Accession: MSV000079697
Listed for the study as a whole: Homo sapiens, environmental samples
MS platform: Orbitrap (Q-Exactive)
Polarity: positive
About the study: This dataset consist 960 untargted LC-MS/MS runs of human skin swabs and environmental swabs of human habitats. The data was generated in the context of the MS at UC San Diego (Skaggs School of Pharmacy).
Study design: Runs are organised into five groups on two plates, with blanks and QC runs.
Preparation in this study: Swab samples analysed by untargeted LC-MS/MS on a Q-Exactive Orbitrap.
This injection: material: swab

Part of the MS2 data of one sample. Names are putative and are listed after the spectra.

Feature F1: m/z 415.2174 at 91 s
small | 97.0288 [C5H5O2+]	229.1071	153.0566	171.0655 [C8H11O4+]	259.1216	141.0564	216.0988	151.0985	109.0299
large | 215.0913 [C10H15O5+]	89.0602 [C4H9O2+]	133.0859 [C6H13O3+]	185.0835	127.0390 [C6H7O3+]
Feature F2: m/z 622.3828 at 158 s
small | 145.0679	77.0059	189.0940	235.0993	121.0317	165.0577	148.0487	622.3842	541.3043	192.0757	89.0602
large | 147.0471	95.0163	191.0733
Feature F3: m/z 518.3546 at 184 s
small | 87.0810 [C5H11O+]	177.1120 [C8H17O4+]	175.1331 [C9H19O3+]	501.3264 [C23H49O11+]	117.0912 [C6H13O2+]	87.0446 [C4H7O2+]	90.0635	147.0470	518.3544 [precursor]	134.0892	502.3293
large | 89.0602 [C4H9O2+]	133.0860 [C6H13O3+]	131.1067 [C7H15O2+]
Feature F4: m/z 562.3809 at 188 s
small | 87.0810 [C5H11O+]	177.1121 [C8H17O4+]	175.1329 [C9H19O3+]	87.0446 [C4H7O2+]	117.0912 [C6H13O2+]	545.3537 [C25H53O12+]	90.0634	147.0471	134.0892	562.3809 [precursor]	221.1374
large | 89.0602 [C4H9O2+]	133.0860 [C6H13O3+]	131.1067 [C7H15O2+]
Feature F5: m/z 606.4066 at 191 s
small | 87.0810 [C5H11O+]	177.1121 [C8H17O4+]	175.1329 [C9H19O3+]	87.0446 [C4H7O2+]	117.0912 [C6H13O2+]	147.0470	90.0635	589.3794 [C27H57O13+]	131.0706	151.0392	134.0898
large | 89.0602 [C4H9O2+]	133.0860 [C6H13O3+]	131.1067 [C7H15O2+]
Feature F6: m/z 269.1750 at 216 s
large | 93.0703 [C7H9+]	81.0704 [C6H9+]	269.1743 [precursor]	211.0751	107.0858 [C8H11+]	183.0803	165.0699	149.1325 [C11H17+]	165.1273 [C11H17O+]	95.0859 [C7H11+]	159.1168 [C12H15+]	133.1011 [C10H13+]	99.0808 [C6H11O+]	97.0653 [C6H9O+]
Feature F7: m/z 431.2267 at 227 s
small | 187.0964 [C9H15O4+]	95.0860 [C7H11+]	151.0754 [C9H11O2+]	81.0704 [C6H9+]	141.0910 [C8H13O2+]	228.1309
large | 227.1277 [C12H19O4+]	123.0806 [C8H11O+]	189.1121 [C9H17O4+]	125.0962 [C8H13O+]	413.2166 [C21H33O8+]	245.1380 [C12H21O5+]	243.1225 [C12H19O5+]	97.1016 [C7H13+]
Feature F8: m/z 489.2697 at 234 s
large | 227.1275 [C12H19O4+]	125.0962 [C8H13O+]	245.1423	163.1117 [C11H15O+]	189.1121 [C9H17O4+]	265.1433 [C15H21O4+]	283.1536 [C15H23O5+]	97.1016 [C7H13+]	301.1644 [C15H25O6+]	107.0871	135.1169 [C10H15+]	191.1064 [C12H15O2+]	145.1012 [C11H13+]	121.1029
Feature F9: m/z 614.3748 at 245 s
small | 256.2348	127.0390 [C6H7O3+]	125.0960 [C8H13O+]	135.1185	238.2240	149.1323 [C11H17+]	95.0859 [C7H11+]	81.0704 [C6H9+]
large | 255.2314 [C16H31O2+]	163.0600 [C6H11O5+]	237.2210 [C16H29O+]	85.0289 [C4H5O2+]	219.2105 [C16H27+]	145.0494 [C6H9O4+]
Feature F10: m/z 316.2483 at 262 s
small | 93.0703 [C7H9+]	103.0586	107.0494 [C7H7O+]	85.1017 [C6H13+]	111.0808 [C7H11O+]	95.0860	81.0704	149.0614	109.1015
large | 102.0553 [C4H8NO2+]	316.2479 [precursor]	148.0603 [C5H10NO4+]
Feature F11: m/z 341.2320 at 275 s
small | 240.2319	115.0756 [C6H11O2+]	92.0580	131.0856 [C10H11+]	117.0912 [C6H13O2+]	119.0857	97.0653
large | 91.0547 [C7H7+]
Feature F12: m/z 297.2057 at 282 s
small | 83.0861 [C6H11+]	125.0961 [C8H13O+]	109.1015 [C8H13+]	97.1015 [C7H13+]	79.0547 [C6H7+]	135.1168 [C10H15+]	99.0808 [C6H11O+]
large | 133.0648 [C9H9O+]	121.1013 [C9H13+]	163.1479 [C12H19+]	81.0704 [C6H9+]	95.0859 [C7H11+]	93.0703 [C7H9+]	107.0858 [C8H11+]

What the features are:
F1 (415.2174): Ion C17H35O11+, likely [M+H]+ of C17H34O11; structure open.
F2 (622.3828): No annotation.
F3 (518.3546): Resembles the [M+NH4]+ spectrum of dodecaethylene glycol (OCCOCCOCCOCCOCCOCCOCCOCCOCCOCCOCCOCCO, m/z 564.3590); the precursor differs by -CH2O2. That gives C23H48O11 ([M+NH4]+). The scaffold is a hypothesis.
F4 (562.3809): Ion C25H56NO12+, likely [M+NH4]+ of C25H52O12; structure open. (p = 0.99).
Structure candidates for C25H52O12 [M+NH4]+, most likely first: CCCOCCOCCOCCOCCOCCOCCOCCOCCOCCOCCOCCO (0.43) | CC(C)OCCOCCOCCOCCOCCOCCOCCOCCOCCOCCOCCO (0.24) | none of these (0.33)
F5 (606.4066): Ion C27H60NO13+, likely [M+NH4]+ of C27H56O13; structure open. Class: Organooxygen compounds. (p = 0.99).
Structure candidates for C27H56O13 [M+NH4]+, most likely first: CCCOCCOCCOCCOCCOCCOCCOCCOCCOCCOCCOCCOCCO (0.28) | CC(C)OCCOCCOCCOCCOCCOCCOCCOCCOCCOCCOCCOCCO (0.24) | none of these (0.48)
F6 (269.1750): The ion is C15H25O4+. (p = 1.00)
F7 (431.2267): The ion is C21H35O9+. (p = 0.96)
F8 (489.2697): The ion is C24H41O10+. (p = 0.98)
F9 (614.3748): Ion C28H56NO13+, likely [M+NH4]+ of C28H52O13; structure open.
F10 (316.2483): The ion is C17H34NO4+.
F11 (341.2320): Ion C19H33O5+, likely [M+H]+ of C19H32O5; structure open. Class: Benzene and substituted derivatives. (p = 0.91)
F12 (297.2057): The ion is C17H29O4+.
